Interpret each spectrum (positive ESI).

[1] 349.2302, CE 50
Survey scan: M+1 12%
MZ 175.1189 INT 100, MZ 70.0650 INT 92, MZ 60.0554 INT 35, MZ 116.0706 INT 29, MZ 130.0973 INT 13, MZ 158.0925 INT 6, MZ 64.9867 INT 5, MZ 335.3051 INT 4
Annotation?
The ion is C12H29N8O4+. Confidence 0.99. RT 13.0 min.
Fragment ions: m/z 175.1189 C6H15N4O2+; m/z 158.0925 C6H12N3O2+; m/z 130.0973 C5H12N3O+; m/z 116.0706 C5H10NO2+; m/z 70.0650 C4H8N+; m/z 64.9867 HO4+

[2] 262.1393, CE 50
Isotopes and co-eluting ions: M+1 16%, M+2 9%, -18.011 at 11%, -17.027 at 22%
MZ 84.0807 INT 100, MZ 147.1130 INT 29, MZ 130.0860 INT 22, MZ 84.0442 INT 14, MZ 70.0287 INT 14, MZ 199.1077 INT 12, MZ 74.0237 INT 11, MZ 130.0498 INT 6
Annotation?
The ion is C10H20N3O5+. Class: Carboxylic acids and derivatives. Confidence 1.00. RT 12.8 min.
Fragment ions: m/z 199.1077 C9H15N2O3+; m/z 147.1130 C6H15N2O2+; m/z 130.0860 C6H12NO2+; m/z 130.0498 C5H8NO3+; m/z 84.0807 C5H10N+; m/z 84.0442 C4H6NO+; m/z 74.0237 C2H4NO2+; m/z 70.0287 C3H4NO+

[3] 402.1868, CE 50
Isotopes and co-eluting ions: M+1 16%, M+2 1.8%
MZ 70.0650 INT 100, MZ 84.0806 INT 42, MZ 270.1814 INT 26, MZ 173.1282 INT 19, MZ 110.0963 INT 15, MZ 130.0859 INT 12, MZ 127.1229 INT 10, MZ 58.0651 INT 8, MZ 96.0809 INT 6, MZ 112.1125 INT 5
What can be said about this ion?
Ion C17H28N3O8+; neutral C17H27N3O8, RDBE 6; structure open. RT 12.7 min.
Fragment ions: m/z 270.1814 C13H24N3O3+; m/z 173.1282 C8H17N2O2+; m/z 130.0859 C6H12NO2+; m/z 127.1229 C7H15N2+; m/z 112.1125 C7H14N+; m/z 110.0963 C7H12N+; m/z 96.0809 C6H10N+; m/z 84.0806 C5H10N+; m/z 70.0650 C4H8N+; m/z 58.0651 C3H8N+

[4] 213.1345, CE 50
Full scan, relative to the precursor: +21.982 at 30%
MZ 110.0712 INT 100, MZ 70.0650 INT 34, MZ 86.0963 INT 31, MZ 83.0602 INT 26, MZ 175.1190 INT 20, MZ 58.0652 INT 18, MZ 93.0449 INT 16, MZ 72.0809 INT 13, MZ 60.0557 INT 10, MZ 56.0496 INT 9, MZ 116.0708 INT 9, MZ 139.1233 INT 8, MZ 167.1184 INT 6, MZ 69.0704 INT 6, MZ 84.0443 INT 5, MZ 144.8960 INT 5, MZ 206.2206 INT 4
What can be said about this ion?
Ion C9H17N4O2+, likely [M+H]+ of C9H16N4O2; structure open. Confidence 0.94. RT 12.9 min.
Candidates for C9H16N4O2 [M+H]+, with the chance of each: 13% 3-aminopropyl (2S)-2-amino-3-(1H-imidazol-5-yl)propanoate, NCCCOC(=O)C(N)Cc1cnc[nH]1; 6% NC(Cc1cnc[nH]1)C(=O)NCCCO (in silico); 81% not listed
Fragment ions: m/z 175.1190 C6H15N4O2+; m/z 139.1233 C8H15N2+; m/z 116.0708 C5H10NO2+; m/z 110.0712 C5H8N3+; m/z 93.0449 C5H5N2+; m/z 86.0963 C5H12N+; m/z 84.0443 C4H6NO+; m/z 83.0602 C4H7N2+; m/z 72.0809 C4H10N+; m/z 70.0650 C4H8N+; m/z 69.0704 C5H9+; m/z 58.0652 C3H8N+; m/z 56.0496 C3H6N+

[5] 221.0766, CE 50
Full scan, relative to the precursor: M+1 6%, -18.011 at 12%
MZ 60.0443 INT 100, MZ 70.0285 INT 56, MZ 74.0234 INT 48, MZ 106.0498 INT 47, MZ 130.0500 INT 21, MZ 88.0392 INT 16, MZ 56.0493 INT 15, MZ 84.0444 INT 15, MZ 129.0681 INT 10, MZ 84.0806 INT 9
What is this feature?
Ion C7H13N2O6+, likely [M+H]+ of C7H12N2O6; structure open. Confidence 1.00. RT 12.9 min.
Candidates for C7H12N2O6 [M+H]+, with the chance of each: 43% beta-Aspartylserine, NC(CC(=O)NC(CO)C(=O)O)C(=O)O; 57% not listed
Fragment ions: m/z 130.0500 C5H8NO3+; m/z 106.0498 C3H8NO3+; m/z 88.0392 C3H6NO2+; m/z 84.0806 C5H10N+; m/z 84.0444 C4H6NO+; m/z 74.0234 C2H4NO2+; m/z 70.0285 C3H4NO+; m/z 60.0443 C2H6NO+; m/z 56.0493 C3H6N+

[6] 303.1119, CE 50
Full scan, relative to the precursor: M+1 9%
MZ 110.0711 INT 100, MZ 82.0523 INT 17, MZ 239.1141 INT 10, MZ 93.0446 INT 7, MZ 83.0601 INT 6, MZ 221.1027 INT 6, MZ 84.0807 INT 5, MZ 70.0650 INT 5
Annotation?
Ion C11H19N4O4S+, likely [M+H]+ of C11H18N4O4S; structure open. Class: Carboxylic acids and derivatives. Confidence 0.97. RT 12.8 min.
Candidates for C11H18N4O4S [M+H]+, with the chance of each: 25% CS(=O)CCC(NC(=O)C(N)Cc1cnc[nH]1)C(=O)O; 75% not listed
Fragment ions: m/z 239.1141 C10H15N4O3+; m/z 221.1027 C10H13N4O2+; m/z 110.0711 C5H8N3+; m/z 93.0446 C5H5N2+; m/z 84.0807 C5H10N+; m/z 83.0601 C4H7N2+; m/z 70.0650 C4H8N+

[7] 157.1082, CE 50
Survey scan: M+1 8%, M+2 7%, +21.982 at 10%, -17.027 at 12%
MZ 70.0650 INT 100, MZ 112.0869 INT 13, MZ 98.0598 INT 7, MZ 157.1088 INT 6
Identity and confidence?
The ion is C6H13N4O+. Class: Carboxylic acids and derivatives. Confidence 1.00. RT 13.0 min.
Candidates, with the chance of each: 30% Arginine, NC(N)=NCCCC(N)C(=O)O as [M+H-H2O]+; 8% 1-carbamimidoylpyrrolidine-2-carboxamide, N=C(N)N1CCCC1C(N)=O as [M+H]+; 6% 2-(2-oxopiperidin-3-yl)guanidine, NC(N)=NC1CCCNC1=O as [M+H]+; 5% 3-amino-2-oxopiperidine-1-carboximidamide, N=C(N)N1CCCC(N)C1=O as [M+H]+; 51% not listed
Fragment ions: m/z 157.1088 C6H13N4O+ precursor; m/z 112.0869 C5H10N3+; m/z 98.0598 C5H8NO+; m/z 70.0650 C4H8N+

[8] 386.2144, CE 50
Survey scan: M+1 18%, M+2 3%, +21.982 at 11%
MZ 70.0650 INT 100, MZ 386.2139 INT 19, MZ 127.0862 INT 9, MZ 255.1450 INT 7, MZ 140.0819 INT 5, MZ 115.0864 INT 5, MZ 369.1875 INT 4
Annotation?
Ion C15H28N7O5+, likely [M+H]+ of C15H27N7O5; structure open. Confidence 0.98. RT 12.9 min.
Candidates for C15H27N7O5 [M+H]+, with the chance of each: 13% NCC(=O)NCC(=O)N1CCCC1C(=O)NC(CCCN=C(N)N)C(=O)O; 87% not listed
Fragment ions: m/z 386.2139 C15H28N7O5+ precursor; m/z 369.1875 C15H25N6O5+; m/z 255.1450 C11H19N4O3+; m/z 140.0819 C6H10N3O+; m/z 127.0862 C6H11N2O+; m/z 115.0864 C5H11N2O+; m/z 70.0650 C4H8N+

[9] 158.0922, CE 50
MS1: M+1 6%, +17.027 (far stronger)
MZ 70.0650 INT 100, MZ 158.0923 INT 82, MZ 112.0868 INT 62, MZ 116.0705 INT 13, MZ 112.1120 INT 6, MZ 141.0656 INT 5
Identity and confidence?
The ion is C6H12N3O2+. Possibly formed in the source. Confidence 1.00. RT 13.0 min.
Fragment ions: m/z 158.0923 C6H12N3O2+ precursor; m/z 141.0656 C6H9N2O2+; m/z 116.0705 C5H10NO2+; m/z 112.0868 C5H10N3+; m/z 70.0650 C4H8N+

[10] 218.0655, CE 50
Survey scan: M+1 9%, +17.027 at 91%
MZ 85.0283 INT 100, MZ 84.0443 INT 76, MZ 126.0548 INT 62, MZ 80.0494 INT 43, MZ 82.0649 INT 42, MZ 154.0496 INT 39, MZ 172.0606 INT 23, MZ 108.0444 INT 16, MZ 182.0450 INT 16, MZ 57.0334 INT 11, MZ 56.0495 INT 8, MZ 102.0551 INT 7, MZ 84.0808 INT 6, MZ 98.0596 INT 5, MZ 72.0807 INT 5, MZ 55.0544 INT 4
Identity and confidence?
The ion is C8H12NO6+. Confidence 1.00. RT 12.7 min.
Fragment ions: m/z 182.0450 C8H8NO4+; m/z 172.0606 C7H10NO4+; m/z 154.0496 C7H8NO3+; m/z 126.0548 C6H8NO2+; m/z 108.0444 C6H6NO+; m/z 102.0551 C4H8NO2+; m/z 98.0596 C5H8NO+; m/z 85.0283 C4H5O2+; m/z 84.0808 C5H10N+; m/z 84.0443 C4H6NO+; m/z 82.0649 C5H8N+; m/z 80.0494 C5H6N+; m/z 72.0807 C4H10N+; m/z 57.0334 C3H5O+; m/z 56.0495 C3H6N+; m/z 55.0544 C4H7+

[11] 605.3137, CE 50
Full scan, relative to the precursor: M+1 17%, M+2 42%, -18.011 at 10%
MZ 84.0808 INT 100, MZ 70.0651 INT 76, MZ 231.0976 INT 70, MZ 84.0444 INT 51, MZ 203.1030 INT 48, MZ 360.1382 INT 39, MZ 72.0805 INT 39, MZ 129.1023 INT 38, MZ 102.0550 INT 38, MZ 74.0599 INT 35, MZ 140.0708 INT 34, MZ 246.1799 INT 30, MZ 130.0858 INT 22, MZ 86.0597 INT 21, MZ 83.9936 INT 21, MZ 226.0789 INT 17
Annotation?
Ion C25H45N6O11+, likely [M+H]+ of C25H44N6O11; structure open. Confidence 0.95. RT 12.9 min.
Fragment ions: m/z 360.1382 C12H20N6O7+•; m/z 231.0976 C9H15N2O5+; m/z 140.0708 C7H10NO2+; m/z 130.0858 C6H12NO2+; m/z 129.1023 C6H13N2O+; m/z 102.0550 C4H8NO2+; m/z 86.0597 C4H8NO+; m/z 84.0808 C5H10N+; m/z 84.0444 C4H6NO+; m/z 74.0599 C3H8NO+; m/z 72.0805 C4H10N+; m/z 70.0651 C4H8N+

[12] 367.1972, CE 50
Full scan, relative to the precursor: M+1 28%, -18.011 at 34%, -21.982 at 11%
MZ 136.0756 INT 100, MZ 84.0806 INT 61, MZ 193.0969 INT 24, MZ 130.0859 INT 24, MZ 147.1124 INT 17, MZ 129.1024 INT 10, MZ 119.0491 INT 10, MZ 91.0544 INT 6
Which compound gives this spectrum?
Ion C17H27N4O5+, likely [M+H]+ of C17H26N4O5; structure open. Confidence 1.00. RT 12.8 min.
Candidates for C17H26N4O5 [M+H]+, with the chance of each: 48% Gly-Tyr-Lys, NCCCCC(NC(=O)C(Cc1ccc(O)cc1)NC(=O)CN)C(=O)O; 5% tyrosylglycyllysine, NCCCCC(NC(=O)CNC(=O)C(N)Cc1ccc(O)cc1)C(=O)O; 47% not listed
Fragment ions: m/z 193.0969 C10H13N2O2+; m/z 147.1124 C6H15N2O2+; m/z 136.0756 C8H10NO+; m/z 130.0859 C6H12NO2+; m/z 129.1024 C6H13N2O+; m/z 119.0491 C8H7O+; m/z 91.0544 C7H7+; m/z 84.0806 C5H10N+

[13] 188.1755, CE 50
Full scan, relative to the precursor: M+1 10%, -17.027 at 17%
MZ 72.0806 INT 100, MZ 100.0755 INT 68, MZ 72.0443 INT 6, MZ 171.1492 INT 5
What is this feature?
C9H21N3O, [M+H]+: N1-Acetylspermidine or an isomer (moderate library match). N(CCCCN)CCCNC(C)=O. RT 12.7 min.
Fragment ions: m/z 171.1492 C9H19N2O+; m/z 100.0755 C5H10NO+; m/z 72.0806 C4H10N+; m/z 72.0443 C3H6NO+

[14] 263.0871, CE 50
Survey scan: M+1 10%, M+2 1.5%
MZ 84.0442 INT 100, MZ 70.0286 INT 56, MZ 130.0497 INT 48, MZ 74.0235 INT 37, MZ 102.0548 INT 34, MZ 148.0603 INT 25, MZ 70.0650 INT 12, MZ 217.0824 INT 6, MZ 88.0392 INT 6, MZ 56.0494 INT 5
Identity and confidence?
Ion C9H15N2O7+, likely [M+H]+ of C9H14N2O7; structure open. Confidence 1.00. RT 12.8 min.
Candidates for C9H14N2O7 [M+H]+, with the chance of each: 25% beta-Asp-Glu, NC(CC(=O)NC(CCC(=O)O)C(=O)O)C(=O)O; 7% Glutamylaspartate, NC(CCC(=O)NC(CC(=O)O)C(=O)O)C(=O)O; 5% Asp-Glu, NC(CC(=O)O)C(=O)NC(CCC(=O)O)C(=O)O; 3% NC(CCC(=O)O)C(=O)NC(CC(=O)O)C(=O)O; 60% not listed
Fragment ions: m/z 217.0824 C8H13N2O5+; m/z 148.0603 C5H10NO4+; m/z 130.0497 C5H8NO3+; m/z 102.0548 C4H8NO2+; m/z 88.0392 C3H6NO2+; m/z 84.0442 C4H6NO+; m/z 74.0235 C2H4NO2+; m/z 70.0650 C4H8N+; m/z 70.0286 C3H4NO+; m/z 56.0494 C3H6N+

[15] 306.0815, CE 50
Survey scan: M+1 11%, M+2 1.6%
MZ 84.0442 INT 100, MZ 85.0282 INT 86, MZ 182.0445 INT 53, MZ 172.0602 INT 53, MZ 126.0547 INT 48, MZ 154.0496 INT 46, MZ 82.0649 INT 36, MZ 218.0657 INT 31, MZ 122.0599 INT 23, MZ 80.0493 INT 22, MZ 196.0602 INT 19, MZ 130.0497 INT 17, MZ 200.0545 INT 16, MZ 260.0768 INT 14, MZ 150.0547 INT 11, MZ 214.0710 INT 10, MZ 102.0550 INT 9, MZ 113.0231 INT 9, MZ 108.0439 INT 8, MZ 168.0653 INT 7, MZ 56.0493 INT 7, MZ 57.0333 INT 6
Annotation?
Ion C11H16NO9+, likely [M+H]+ of C11H15NO9; structure open. Confidence 0.99. RT 12.6 min.
Fragment ions: m/z 260.0768 C10H14NO7+; m/z 218.0657 C8H12NO6+; m/z 214.0710 C9H12NO5+; m/z 200.0545 C8H10NO5+; m/z 196.0602 C9H10NO4+; m/z 182.0445 C8H8NO4+; m/z 172.0602 C7H10NO4+; m/z 168.0653 C8H10NO3+; m/z 154.0496 C7H8NO3+; m/z 150.0547 C8H8NO2+; m/z 130.0497 C5H8NO3+; m/z 126.0547 C6H8NO2+; m/z 122.0599 C7H8NO+; m/z 113.0231 C5H5O3+; m/z 108.0439 C6H6NO+; m/z 102.0550 C4H8NO2+; m/z 85.0282 C4H5O2+; m/z 84.0442 C4H6NO+; m/z 82.0649 C5H8N+; m/z 80.0493 C5H6N+; m/z 57.0333 C3H5O+; m/z 56.0493 C3H6N+

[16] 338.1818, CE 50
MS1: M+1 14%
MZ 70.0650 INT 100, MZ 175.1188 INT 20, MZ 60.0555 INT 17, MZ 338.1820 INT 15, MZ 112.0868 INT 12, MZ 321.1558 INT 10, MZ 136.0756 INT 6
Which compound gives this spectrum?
The ion is C15H24N5O4+. Confidence 1.00. RT 13.0 min.
Fragment ions: m/z 338.1820 C15H24N5O4+ precursor; m/z 321.1558 C15H21N4O4+; m/z 175.1188 C6H15N4O2+; m/z 136.0756 C8H10NO+; m/z 112.0868 C5H10N3+; m/z 70.0650 C4H8N+

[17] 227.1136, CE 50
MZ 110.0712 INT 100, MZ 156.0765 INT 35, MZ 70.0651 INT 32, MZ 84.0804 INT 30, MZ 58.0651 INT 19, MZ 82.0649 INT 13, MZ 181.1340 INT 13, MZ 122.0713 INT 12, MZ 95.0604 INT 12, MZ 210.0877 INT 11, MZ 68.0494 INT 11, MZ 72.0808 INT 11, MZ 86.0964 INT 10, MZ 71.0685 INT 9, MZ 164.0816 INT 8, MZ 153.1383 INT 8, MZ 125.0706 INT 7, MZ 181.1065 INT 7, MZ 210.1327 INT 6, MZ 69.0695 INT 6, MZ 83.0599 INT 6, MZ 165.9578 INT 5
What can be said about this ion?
The ion is C9H15N4O3+. Possibly formed in the source. Confidence 1.00. RT 12.9 min.
Fragment ions: m/z 210.0877 C9H12N3O3+; m/z 164.0816 C8H10N3O+; m/z 156.0765 C6H10N3O2+; m/z 125.0706 C6H9N2O+; m/z 122.0713 C6H8N3+; m/z 110.0712 C5H8N3+; m/z 95.0604 C5H7N2+; m/z 86.0964 C5H12N+; m/z 84.0804 C5H10N+; m/z 83.0599 C4H7N2+; m/z 82.0649 C5H8N+; m/z 72.0808 C4H10N+; m/z 70.0651 C4H8N+; m/z 69.0695 C5H9+; m/z 68.0494 C4H6N+; m/z 58.0651 C3H8N+

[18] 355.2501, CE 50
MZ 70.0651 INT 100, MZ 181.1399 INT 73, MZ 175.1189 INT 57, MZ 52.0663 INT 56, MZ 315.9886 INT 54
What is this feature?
Unknown. RT 13.0 min.

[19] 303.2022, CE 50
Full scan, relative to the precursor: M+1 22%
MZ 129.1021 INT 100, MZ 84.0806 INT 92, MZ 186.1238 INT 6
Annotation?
Ion C13H27N4O4+, likely [M+H]+ of C13H26N4O4; structure open. Confidence 0.97. RT 12.6 min.
Candidates for C13H26N4O4 [M+H]+, with the chance of each: 10% Lys-Val-Gly, CC(C)C(NC(=O)C(N)CCCCN)C(=O)NCC(=O)O; 9% glycylvalyllysine, CC(C)C(NC(=O)CN)C(=O)NC(CCCCN)C(=O)O; 81% not listed
Fragment ions: m/z 186.1238 C8H16N3O2+; m/z 129.1021 C6H13N2O+; m/z 84.0806 C5H10N+

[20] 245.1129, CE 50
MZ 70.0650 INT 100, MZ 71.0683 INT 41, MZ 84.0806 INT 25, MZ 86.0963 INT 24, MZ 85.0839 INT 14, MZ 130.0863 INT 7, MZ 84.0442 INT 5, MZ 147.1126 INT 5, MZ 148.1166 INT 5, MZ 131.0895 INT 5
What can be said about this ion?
Ion C10H17N2O5+, likely [M+H]+ of C10H16N2O5; structure open. Confidence 0.99. RT 12.7 min.
Candidates for C10H16N2O5 [M+H]+, with the chance of each: 44% Prolylglutamic acid, O=C(O)CCC(NC(=O)C1CCCN1)C(=O)O; 56% not listed
Fragment ions: m/z 147.1126 C6H15N2O2+; m/z 130.0863 C6H12NO2+; m/z 86.0963 C5H12N+; m/z 84.0806 C5H10N+; m/z 84.0442 C4H6NO+; m/z 70.0650 C4H8N+

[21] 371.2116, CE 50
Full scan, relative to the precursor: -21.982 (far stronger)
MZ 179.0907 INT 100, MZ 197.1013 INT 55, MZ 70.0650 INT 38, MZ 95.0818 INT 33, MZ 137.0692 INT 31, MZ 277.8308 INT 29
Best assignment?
The ion is C12H28N8NaO4+. Class: Carboxylic acids and derivatives. Confidence 0.98. RT 13.0 min.
Fragment ions: m/z 197.1013 C6H14N4NaO2+; m/z 179.0907 C6H12N4NaO+; m/z 137.0692 C5H10N2NaO+; m/z 70.0650 C4H8N+

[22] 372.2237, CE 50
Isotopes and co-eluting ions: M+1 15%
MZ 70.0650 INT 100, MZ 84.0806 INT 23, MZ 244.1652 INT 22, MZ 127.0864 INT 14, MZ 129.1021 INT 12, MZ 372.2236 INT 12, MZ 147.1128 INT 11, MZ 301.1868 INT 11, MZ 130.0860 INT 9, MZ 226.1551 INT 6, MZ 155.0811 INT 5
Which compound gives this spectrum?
Ion C16H30N5O5+, likely [M+H]+ of C16H29N5O5; structure open. Confidence 1.00. RT 12.6 min.
Candidates for C16H29N5O5 [M+H]+, with the chance of each: 23% CC(N)C(=O)NCC(=O)N1CCCC1C(=O)NC(CCCCN)C(=O)O (in silico); 77% not listed
Fragment ions: m/z 372.2236 C16H30N5O5+ precursor; m/z 301.1868 C13H25N4O4+; m/z 244.1652 C11H22N3O3+; m/z 226.1551 C11H20N3O2+; m/z 155.0811 C7H11N2O2+; m/z 147.1128 C6H15N2O2+; m/z 130.0860 C6H12NO2+; m/z 129.1021 C6H13N2O+; m/z 127.0864 C6H11N2O+; m/z 84.0806 C5H10N+; m/z 70.0650 C4H8N+

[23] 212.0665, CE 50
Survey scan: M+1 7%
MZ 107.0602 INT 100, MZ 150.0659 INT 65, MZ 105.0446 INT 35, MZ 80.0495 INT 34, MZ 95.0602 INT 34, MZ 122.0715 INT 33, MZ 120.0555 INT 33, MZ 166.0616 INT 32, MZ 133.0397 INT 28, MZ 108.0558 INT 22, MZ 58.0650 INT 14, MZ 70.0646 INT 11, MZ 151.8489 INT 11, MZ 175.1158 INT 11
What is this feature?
Ion C8H10N3O4+, likely [M+H]+ of C8H9N3O4; structure open. Confidence 0.87. RT 12.8 min.
Candidates for C8H9N3O4 [M+H]+, with the chance of each: 23% O=C(O)C1Cc2[nH]cnc2C(C(=O)O)N1; 3% O=C(O)C1Cc2nc[nH]c2CN1C(=O)O; 74% not listed
Fragment ions: m/z 166.0616 C7H8N3O2+; m/z 150.0659 C7H8N3O+; m/z 133.0397 C7H5N2O+; m/z 122.0715 C6H8N3+; m/z 120.0555 C6H6N3+; m/z 108.0558 C5H6N3+; m/z 107.0602 C6H7N2+; m/z 105.0446 C6H5N2+; m/z 95.0602 C5H7N2+; m/z 80.0495 C5H6N+; m/z 70.0646 C4H8N+

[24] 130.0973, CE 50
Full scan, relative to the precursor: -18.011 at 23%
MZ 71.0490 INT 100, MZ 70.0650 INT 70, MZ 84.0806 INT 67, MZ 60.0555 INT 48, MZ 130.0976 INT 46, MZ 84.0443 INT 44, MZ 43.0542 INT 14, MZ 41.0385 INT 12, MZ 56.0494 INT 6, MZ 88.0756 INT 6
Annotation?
Ion C5H12N3O+, likely [M+H]+ of C5H11N3O; structure open. Confidence 0.95. RT 13.0 min.
Candidates, with the chance of each: 34% 4-guanidinobutanal, N=C(N)NCCCC=O as [M+H]+; 11% 1-(diaminomethylidene)pyrrolidin-1-ium-2-ol, NC(N)=[N+]1CCCC1O as [M+H]+; 55% not listed
Fragment ions: m/z 130.0976 C5H12N3O+ precursor; m/z 88.0756 C4H10NO+; m/z 84.0443 C4H6NO+; m/z 71.0490 C4H7O+; m/z 70.0650 C4H8N+; m/z 56.0494 C3H6N+; m/z 43.0542 C3H7+; m/z 41.0385 C3H5+

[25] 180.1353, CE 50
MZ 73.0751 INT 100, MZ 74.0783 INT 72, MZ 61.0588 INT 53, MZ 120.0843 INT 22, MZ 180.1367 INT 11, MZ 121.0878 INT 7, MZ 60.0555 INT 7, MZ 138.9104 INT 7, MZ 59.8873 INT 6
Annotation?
No annotation. RT 13.0 min.

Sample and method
MS platform: Thermo Orbitrap Exploris 240
Sample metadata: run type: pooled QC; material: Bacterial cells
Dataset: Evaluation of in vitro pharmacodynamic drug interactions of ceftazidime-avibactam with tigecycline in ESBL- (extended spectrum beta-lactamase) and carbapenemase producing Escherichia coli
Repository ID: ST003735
